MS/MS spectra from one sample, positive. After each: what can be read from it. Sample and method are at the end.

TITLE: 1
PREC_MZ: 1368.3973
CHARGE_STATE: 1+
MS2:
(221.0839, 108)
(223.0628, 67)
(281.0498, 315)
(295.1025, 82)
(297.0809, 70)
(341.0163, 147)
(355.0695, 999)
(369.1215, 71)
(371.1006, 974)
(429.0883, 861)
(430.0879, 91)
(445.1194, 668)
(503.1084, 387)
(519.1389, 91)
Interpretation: No annotation. Eluted at 7.0 min.

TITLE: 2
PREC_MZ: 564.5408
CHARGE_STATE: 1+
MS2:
(252.2671, 46) (C17H34N+)
(264.2683, 508) (C18H34N+)
(282.2784, 69) (C18H36NO+)
(516.5149, 46) (C35H66NO+ (CH4O2 lost))
(528.5153, 83) (C36H66NO+ (2 H2O lost))
(546.5243, 999) (C36H68NO2+ (H2O lost))
(547.5283, 190)
Interpretation: Lipid: Cer 18:1;O2/18:1 (C36H69NO3, [M+H]+). Eluted at 6.6 min.

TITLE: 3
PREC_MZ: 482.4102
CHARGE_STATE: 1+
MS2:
(87.0449, 215) (C4H7O2+)
(89.0603, 467)
(90.0614, 91)
(97.0636, 91) (C6H9O+)
(133.0812, 200)
(283.1746, 999) (C12H27O7+)
(284.1780, 66)
(465.3767, 154) (C25H53O7+ (NH3 lost))
Interpretation: Ion C25H56NO7+, likely [M+NH4]+ of C25H52O7; structure open. Eluted at 8.5 min.
Chance of each structure for C25H52O7 [M+NH4]+: CCCCCCCCCCCCCOCCOCCOCCOCCOCCOCCO 0.19; CCCCCCCCCCCC(C)OCCOCCOCCOCCOCCOCCO (in silico) 0.10; none of these 0.71

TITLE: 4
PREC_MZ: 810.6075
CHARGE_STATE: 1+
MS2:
(71.0744, 10)
(86.0964, 75) (C5H12N+)
(146.9813, 175) (C2H5NaO4P+)
(184.0711, 18)
(605.5506, 32)
(606.5533, 11)
(627.5323, 103)
(628.5336, 42)
(751.5247, 250)
(752.5263, 40)
(810.5989, 999) (C44H86NNaO8P+ (precursor))
Interpretation: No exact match. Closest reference: PC 34:1 ([M+Na]+ 782.5670), shifted by +28.0313 (+C2H4). 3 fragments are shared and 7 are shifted. Likely C44H86NO8P, observed as [M+Na]+. Likely change: C2H4 more (chain two carbons longer, or two methyls). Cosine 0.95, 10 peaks. Eluted at 6.8 min.

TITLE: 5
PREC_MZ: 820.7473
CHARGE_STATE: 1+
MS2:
(69.0693, 173) (C5H9+)
(123.1161, 85) (C9H15+)
(280.2634, 83) (C18H34NO+)
(521.4550, 370) (C33H61O4+)
(523.4724, 621) (C33H63O4+)
(524.4767, 160)
(547.4728, 999) (C35H63O4+)
(548.4778, 116)
(549.4893, 531) (C35H65O4+)
(551.4991, 162) (C35H67O4+)
(575.5007, 552) (C37H67O4+)
(576.5015, 117)
(577.5145, 134) (C37H69O4+)
(820.7365, 104) (C51H98NO6+ (precursor))
Interpretation: Lipid: TG 48:2 (C51H94O6, [M+NH4]+). Eluted at 7.8 min.

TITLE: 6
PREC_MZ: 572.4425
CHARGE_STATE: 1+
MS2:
(60.0511, 113)
(71.0855, 64) (C5H11+)
(85.1012, 111) (C6H13+)
(87.0448, 122) (C4H7O2+)
(89.0593, 999) (C4H9O2+)
(133.0860, 945) (C6H13O3+)
(151.0949, 72)
(221.1344, 110)
(371.2297, 185)
(378.1499, 112)
(415.2503, 129)
(467.3563, 87) (C24H51O8+)
(513.2797, 171)
(555.4108, 143) (C28H59O10+ (NH3 lost))
Interpretation: Ion C28H62NO10+, likely [M+NH4]+ of C28H58O10; structure open. Eluted at 9.3 min.
Chance of each structure for C28H58O10 [M+NH4]+: CCCCCCCCCCOCCOCCOCCOCCOCCOCCOCCOCCOCCO 0.07; CCCCCCC(CCC)OCCOCCOCCOCCOCCOCCOCCOCCOCCO 0.05; CCCCCCCCC(C)OCCOCCOCCOCCOCCOCCOCCOCCOCCO (in silico) 0.04; none of these 0.84

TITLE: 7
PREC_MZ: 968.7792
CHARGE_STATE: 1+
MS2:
(69.0678, 106)
(129.0649, 83)
(159.1138, 85)
(173.1325, 112) (C13H17+)
(311.2326, 130)
(313.2697, 87)
(339.2888, 99) (C21H39O3+)
(577.4376, 81) (C42H57O+)
(623.5032, 999) (C41H67O4+)
(624.5065, 113)
(671.5027, 98) (C45H67O4+)
(695.4992, 163) (C47H67O4+)
(951.7334, 125)
(968.7663, 192) (C63H102NO6+ (precursor))
Interpretation: [M+NH4]+ of TG 60:12, C63H98O6 (rule-based lipid annotation). Eluted at 7.7 min.

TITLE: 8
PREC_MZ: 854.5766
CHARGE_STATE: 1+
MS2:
(86.0955, 74) (C5H12N+)
(146.9805, 38)
(649.5195, 29)
(671.5021, 206)
(672.5039, 32)
(795.4940, 420) (C45H73NaO8P+ (C3H9N lost))
(796.4962, 67)
(854.5689, 999) (C48H82NNaO8P+ (precursor))
Interpretation: Ion C48H82NNaO8P+, likely [M+Na]+ of C48H82NO8P; structure open. Class: Glycerophospholipids. Eluted at 6.2 min.

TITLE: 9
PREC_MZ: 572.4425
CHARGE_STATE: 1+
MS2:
(71.0851, 104) (C5H11+)
(73.0642, 49) (C4H9O+)
(81.0683, 52)
(85.1010, 52) (C6H13+)
(89.0591, 999) (C4H9O2+)
(99.1158, 100) (C7H15+)
(131.0686, 168)
(133.0858, 584) (C6H13O3+)
(177.1125, 132) (C8H17O4+)
(195.1245, 62)
(283.1744, 93) (C12H27O7+)
(485.2310, 53)
(555.4050, 50)
Interpretation: Ion C28H62NO10+, likely [M+NH4]+ of C28H58O10; structure open. Eluted at 8.7 min.
Chance of each structure for C28H58O10 [M+NH4]+: CCCCCCCCCCOCCOCCOCCOCCOCCOCCOCCOCCOCCO 0.07; CCCCCCC(CCC)OCCOCCOCCOCCOCCOCCOCCOCCOCCO 0.05; CCCCCCCCC(C)OCCOCCOCCOCCOCCOCCOCCOCCOCCO (in silico) 0.04; none of these 0.84

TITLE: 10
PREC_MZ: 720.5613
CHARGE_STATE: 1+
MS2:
(133.0851, 30)
(184.0742, 584) (C5H15NO4P+)
(720.5524, 999) (C39H79NO8P+ (precursor))
Interpretation: Fragments are those of a phosphatidylcholine. Mass fits PC 31:0, C39H78NO8P, as [M+H]+. Eluted at 6.3 min.

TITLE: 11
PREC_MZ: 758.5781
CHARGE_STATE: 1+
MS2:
(86.0954, 16) (C5H12N+)
(184.0733, 374) (C5H15NO4P+)
(758.5718, 999) (C42H81NO8P+ (precursor))
Interpretation: Ion C42H81NO8P+, likely [M+H]+ of C42H80NO8P; structure open. Eluted at 6.4 min.

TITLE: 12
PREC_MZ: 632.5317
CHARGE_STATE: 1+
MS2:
(83.0864, 102) (C6H11+)
(95.0863, 208) (C7H11+)
(147.1174, 102) (C11H15+)
(171.1190, 249)
(177.1261, 103) (C12H17O+)
(243.2089, 142) (C18H27+)
(261.2211, 248) (C18H29O+)
(329.2436, 142)
(335.2588, 627) (C21H35O3+)
(337.2731, 999) (C21H37O3+)
(338.2786, 135)
(339.2897, 243) (C21H39O3+)
(597.4842, 279) (C39H65O4+ (H2O + NH3 lost))
(598.4905, 122)
Interpretation: [M+NH4]+ of DG 18:2_18:3, C39H66O5 (rule-based lipid annotation). Eluted at 6.5 min.

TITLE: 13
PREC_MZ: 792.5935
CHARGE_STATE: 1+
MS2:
(184.0731, 999) (C5H15NO4P+)
(651.5262, 154)
(780.5468, 53)
(792.5900, 288) (C46H83NO7P+ (precursor))
Interpretation: ether phosphatidylcholine; PC O-38:6; C46H82NO7P; [M+H]+. Eluted at 6.3 min.

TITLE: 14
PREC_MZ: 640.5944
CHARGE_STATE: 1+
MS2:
(67.0541, 77) (C5H7+)
(81.0701, 67) (C6H9+)
(85.1006, 91) (C6H13+)
(95.0855, 134) (C7H11+)
(135.1152, 82)
(285.2395, 68)
(313.2729, 878) (C19H37O3+)
(339.2900, 833) (C21H39O3+)
(340.2949, 79)
(341.3055, 999) (C21H41O3+)
(367.3204, 548) (C23H43O3+)
(395.3527, 63) (C25H47O3+)
(605.5495, 826) (C39H73O4+ (H2O + NH3 lost))
(606.5541, 175)
Interpretation: Level 3: DG 36:1 | C39H74O5 | [M+NH4]+. Eluted at 7.2 min.

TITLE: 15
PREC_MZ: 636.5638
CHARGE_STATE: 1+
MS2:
(261.2218, 40) (C18H29O+)
(263.2372, 76) (C18H31O+)
(313.2746, 100) (C19H37O3+)
(335.2577, 102) (C21H35O3+)
(337.2737, 893) (C21H37O3+)
(338.2754, 79)
(339.2892, 760) (C21H39O3+)
(340.2924, 132)
(341.3058, 98) (C21H41O3+)
(363.2915, 96)
(601.5192, 999) (C39H69O4+ (H2O + NH3 lost))
(602.5244, 164)
(619.5293, 264) (C39H71O5+ (NH3 lost))
Interpretation: diacylglycerol; DG 18:1_18:2; C39H70O5; [M+NH4]+. Eluted at 6.8 min.

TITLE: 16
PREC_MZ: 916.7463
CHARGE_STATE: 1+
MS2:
(133.1002, 400) (C10H13+)
(159.1171, 250) (C12H15+)
(173.1311, 303) (C13H17+)
(179.1395, 305)
(187.1489, 370) (C14H19+)
(229.1438, 264) (C12H21O4+)
(267.2090, 368) (C20H27+)
(313.2739, 632) (C19H37O3+)
(430.0892, 306)
(571.4726, 334) (C37H63O4+)
(597.4855, 999) (C39H65O4+)
(617.4521, 272) (C41H61O4+)
(617.5106, 388) (C39H69O5+)
(916.7408, 266) (C59H98NO6+ (precursor))
Interpretation: Tentative composition C59H98NO6+. Eluted at 7.6 min.

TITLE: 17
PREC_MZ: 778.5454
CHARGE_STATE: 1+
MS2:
(86.0962, 104) (C5H12N+)
(146.9807, 121) (C2H5NaO4P+)
(184.0715, 68)
(573.4901, 41)
(595.4690, 229)
(596.4731, 42)
(719.4622, 373)
(720.4664, 66)
(778.5354, 999) (C42H78NNaO8P+ (precursor))
Interpretation: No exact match. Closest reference: PC 34:1 ([M+Na]+ 782.5670), shifted by -4.0313 (-H4). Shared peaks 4, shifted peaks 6. That gives C42H78NO8P ([M+Na]+). Reads as four fewer hydrogens (two more double bonds or rings). Eluted at 6.1 min.

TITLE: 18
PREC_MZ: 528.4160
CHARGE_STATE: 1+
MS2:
(71.0847, 129) (C5H11+)
(83.0866, 123)
(85.1015, 101) (C6H13+)
(89.0602, 999) (C4H9O2+)
(97.0302, 79)
(105.0711, 66)
(107.0475, 121)
(127.0385, 101) (C6H7O3+)
(133.0857, 587) (C6H13O3+)
(177.1121, 114) (C8H17O4+)
(195.1234, 77) (C8H19O5+)
(283.1729, 88) (C12H27O7+)
(371.2284, 154) (C16H35O9+)
(427.3012, 71)
Interpretation: Ion C26H58NO9+, likely [M+NH4]+ of C26H54O9; structure open. Eluted at 8.8 min.
Chance of each structure for C26H54O9 [M+NH4]+: CCCCCCCCCCOCCOCCOCCOCCOCCOCCOCCOCCO 0.13; CCCCCCCCC(C)OCCOCCOCCOCCOCCOCCOCCOCCO (in silico) 0.07; CCCCCCC(CCC)OCCOCCOCCOCCOCCOCCOCCOCCO 0.05; none of these 0.75

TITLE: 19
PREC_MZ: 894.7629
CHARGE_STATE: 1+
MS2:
(93.0701, 175) (C7H9+)
(145.1028, 177)
(201.1637, 358) (C15H21+)
(311.2444, 164)
(313.2748, 261) (C19H37O3+)
(549.4868, 999) (C35H65O4+)
(575.5026, 853) (C37H67O4+)
(576.5073, 163)
(595.4742, 308) (C39H63O4+)
(597.4871, 350) (C39H65O4+)
(598.4952, 213) (C39H66O4+•)
(621.4861, 493) (C41H65O4+)
(623.4989, 451) (C41H67O4+)
(894.7579, 349) (C57H100NO6+ (precursor))
Interpretation: Lipid: TG 54:7 (C57H96O6, [M+NH4]+). Only the total of carbons and double bonds is known. Eluted at 7.7 min.

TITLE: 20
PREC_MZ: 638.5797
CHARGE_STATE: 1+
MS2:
(69.0708, 52) (C5H9+)
(95.0857, 79) (C7H11+)
(337.2742, 171) (C21H37O3+)
(339.2903, 999) (C21H39O3+)
(340.2919, 68)
(341.3055, 245) (C21H41O3+)
(603.5358, 550) (C39H71O4+ (H2O + NH3 lost))
(604.5389, 63)
Interpretation: Lipid: DG 18:1_18:1 (C39H72O5, [M+NH4]+). Eluted at 7.0 min.

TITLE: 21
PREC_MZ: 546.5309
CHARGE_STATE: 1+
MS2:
(252.2688, 148) (C17H34N+)
(264.2690, 999) (C18H34N+)
(265.2725, 86)
(282.2804, 160) (C18H36NO+)
Interpretation: Lipid: Cer 18:1;O2/18:1 (C36H69NO3, [M+H-H2O]+). Double-bond positions are not determined. Eluted at 6.6 min.

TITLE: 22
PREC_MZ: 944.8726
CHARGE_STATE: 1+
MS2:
(231.2072, 120)
(251.2410, 74)
(573.4820, 140)
(589.5110, 161)
(617.5443, 75)
(629.5480, 140) (C41H73O4+)
(631.5690, 178) (C41H75O4+)
(645.5790, 203) (C42H77O4+)
(649.6077, 106)
(671.5936, 330) (C44H79O4+)
(673.6049, 187)
(926.9256, 370)
(927.8458, 244)
(944.8653, 999) (C60H114NO6+ (precursor))
Interpretation: Level 3: TG 57:3 | C60H110O6 | [M+NH4]+. Eluted at 8.2 min.

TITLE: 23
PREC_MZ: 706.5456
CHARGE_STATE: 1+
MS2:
(60.0803, 28) (C3H10N+)
(184.0738, 489) (C5H15NO4P+)
(255.2311, 25) (C16H31O2+)
(706.5380, 999) (C38H77NO8P+ (precursor))
Interpretation: PC 30:0, C38H76NO8P, [M+H]+; phosphatidylcholine by its class-specific fragments. Eluted at 6.2 min.

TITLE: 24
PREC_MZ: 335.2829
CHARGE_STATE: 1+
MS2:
(73.0659, 135)
(85.1005, 318) (C6H13+)
(87.0424, 176)
(89.0601, 999)
(151.0959, 126) (C6H15O4+)
(177.1115, 178)
(195.1223, 577) (C8H19O5+)
(300.1027, 47)
(335.2813, 136) (C18H39O5+ (precursor))
Interpretation: Ion C18H39O5+, likely [M+H]+ of C18H38O5; structure open. Eluted at 9.0 min.
Chance of each structure for C18H38O5 [M+H]+: 2-[2-[2-(2-decan-2-yloxyethoxy)ethoxy]ethoxy]ethanol, CCCCCCCCC(C)OCCOCCOCCOCCO 0.09; 2-[2-[2-(2-decoxyethoxy)ethoxy]ethoxy]ethanol, CCCCCCCCCCOCCOCCOCCOCCO 0.09; none of these 0.82

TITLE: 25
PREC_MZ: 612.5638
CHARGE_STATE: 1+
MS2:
(313.2742, 999) (C19H37O3+)
(314.2773, 79)
(339.2892, 839) (C21H39O3+)
(340.2916, 77)
(577.5190, 873) (C37H69O4+ (H2O + NH3 lost))
(578.5217, 178)
Interpretation: [M+NH4]+ of DG 16:0_18:1, C37H70O5 (rule-based lipid annotation). Eluted at 7.0 min.

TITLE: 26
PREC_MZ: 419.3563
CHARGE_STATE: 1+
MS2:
(71.0846, 148) (C5H11+)
(73.0627, 74)
(86.1077, 69)
(107.0484, 999) (C7H7O+)
(121.0651, 124) (C8H9O+)
(319.1327, 44)
(401.1906, 44)
Interpretation: Ion C27H47O3+, likely [M+H]+ of C27H46O3; structure open. Eluted at 6.9 min.
Chance of each structure for C27H46O3 [M+H]+: octadecyl 3-(4-hydroxyphenyl)propanoate, CCCCCCCCCCCCCCCCCCOC(=O)CCc1ccc(O)cc1 0.35; dodecyl 3-[4-hydroxy-3,5-di(propan-2-yl)phenyl]propanoate, CCCCCCCCCCCCOC(=O)CCc1cc(C(C)C)c(O)c(C(C)C)c1 0.04; 21-(4-hydroxyphenyl)henicosanoic acid, O=C(O)CCCCCCCCCCCCCCCCCCCCc1ccc(O)cc1 0.03; none of these 0.58

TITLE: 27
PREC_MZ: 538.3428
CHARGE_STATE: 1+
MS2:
(73.0641, 312) (C4H9O+)
(121.0629, 148)
(135.0828, 155)
(145.0856, 153) (C7H13O3+)
(173.0929, 251)
(190.1278, 79)
(191.1071, 65) (C12H15O2+)
(209.1181, 999) (C12H17O3+)
(230.2500, 179)
(281.1739, 735) (C16H25O4+)
(283.0448, 100) (C12H11O8+)
(381.2047, 82)
(400.2198, 58)
(521.3105, 85) (C29H45O8+ (NH3 lost))
Interpretation: Ion C29H48NO8+, likely [M+NH4]+ of C29H44O8; structure open. Class: Benzene and substituted derivatives. Eluted at 8.5 min.
Chance of each structure for C29H44O8 [M+NH4]+: COCC(C)OCC(O)COc1ccc(C(C)(C)c2ccc(OCC(O)COC(C)COC)cc2)cc1 (in silico) 0.20; none of these 0.80

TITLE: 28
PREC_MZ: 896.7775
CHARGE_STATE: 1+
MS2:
(64.9775, 150)
(109.0999, 305)
(137.1304, 177)
(185.1332, 255) (C14H17+)
(187.1461, 170)
(267.2100, 206) (C20H27+)
(269.1898, 163) (C19H25O+)
(311.2389, 203)
(551.5049, 999) (C35H67O4+)
(577.5226, 335) (C40H67NO+•)
(599.4996, 252) (C39H67O4+)
(601.5155, 201) (C39H69O4+)
(623.5056, 283) (C41H67O4+)
(896.7665, 236) (C57H102NO6+ (precursor))
Interpretation: The ion is C57H102NO6+. Eluted at 7.9 min.

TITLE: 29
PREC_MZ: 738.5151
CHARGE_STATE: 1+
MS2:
(313.2738, 185) (C19H37O3+)
(597.4872, 999) (C39H65O4+)
(598.4913, 166)
Interpretation: Fragments are those of a phosphatidylethanolamine. Mass fits PE 36:5, C41H72NO8P, as [M+H]+. Eluted at 6.1 min.

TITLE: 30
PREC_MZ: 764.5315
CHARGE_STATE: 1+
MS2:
(623.5048, 999) (C41H67O4+)
(624.5072, 124)
(764.5243, 446) (C43H75NO8P+ (precursor))
Interpretation: The ion is C43H75NO8P+. Eluted at 6.2 min.

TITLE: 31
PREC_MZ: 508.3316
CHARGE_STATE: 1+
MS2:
(73.0657, 135) (C4H9O+)
(130.1592, 104)
(144.0544, 46)
(162.0984, 161)
(173.0946, 46)
(174.0975, 56)
(175.1091, 85)
(189.1481, 57) (C10H21O3+)
(201.1236, 60)
(209.1167, 883) (C12H17O3+)
(231.1347, 204)
(251.1633, 999) (C15H23O3+)
(252.1697, 78)
(281.1716, 102)
Interpretation: Ion C28H46NO7+, likely [M+NH4]+ of C28H42O7; structure open. Class: Benzene and substituted derivatives. Eluted at 8.8 min.

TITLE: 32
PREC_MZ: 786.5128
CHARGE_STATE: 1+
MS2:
(164.0083, 178) (C2H8NNaO4P+)
(184.0740, 30)
(185.0766, 29)
(623.5005, 24)
(645.4858, 359)
(646.4866, 82)
(663.4949, 15)
(743.4637, 289) (C41H69NaO8P+ (C2H5N lost))
(744.4629, 50)
(786.5051, 999) (C43H74NNaO8P+ (precursor))
Interpretation: The ion is C43H74NNaO8P+. Eluted at 6.3 min.

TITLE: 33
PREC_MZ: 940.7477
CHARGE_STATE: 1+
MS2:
(69.0681, 358)
(159.1163, 259) (C12H15+)
(163.1500, 210)
(197.1308, 198)
(201.1261, 218) (C14H17O+)
(237.2206, 298) (C16H29O+)
(285.2234, 181)
(303.2318, 205) (C20H31O2+)
(337.2701, 477)
(341.2508, 259)
(595.4755, 637) (C42H61NO+•)
(621.4899, 999)
(645.4914, 208) (C43H65O4+)
(650.5192, 227)
Interpretation: The ion is C61H98NO6+. Eluted at 7.5 min.

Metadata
MS platform: 6560 Q-TOF LC/MS
Study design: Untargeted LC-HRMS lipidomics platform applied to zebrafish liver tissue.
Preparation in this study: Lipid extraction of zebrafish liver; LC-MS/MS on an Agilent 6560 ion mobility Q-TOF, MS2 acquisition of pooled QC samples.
Run type: pooled QC
Title: Lipidomics of zebrafish liver tissues
